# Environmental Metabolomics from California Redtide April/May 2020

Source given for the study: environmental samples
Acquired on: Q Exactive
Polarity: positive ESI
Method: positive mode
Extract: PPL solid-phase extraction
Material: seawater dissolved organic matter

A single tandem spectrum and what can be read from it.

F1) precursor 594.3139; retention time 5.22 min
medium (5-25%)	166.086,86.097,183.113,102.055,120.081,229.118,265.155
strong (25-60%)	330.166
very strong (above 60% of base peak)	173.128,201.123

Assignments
F1 (594.3139): C28H44N5O9+; most likely C28H43N5O9 as [M+H]+. No structure assigned. Class: Carboxylic acids and derivatives. Estimated probability 1.00.
Peaks: 265.155: C14H21N2O3+; 229.118: C10H17N2O4+; 201.123: C9H17N2O3+; 183.113: C9H15N2O2+; 173.128: C8H17N2O2+; 166.086: C9H12NO2+; 120.081: C8H10N+; 102.055: C4H8NO2+; 86.097: C5H12N+
Possible structures for C28H43N5O9 [M+H]+ (probability): 0.16 CC(C)CC(NC(=O)C(N)CO)C(=O)NC(CCC(=O)O)C(=O)NC(C(=O)NC(Cc1ccccc1)C(=O)O)C(C)C (in silico); 0.84 other
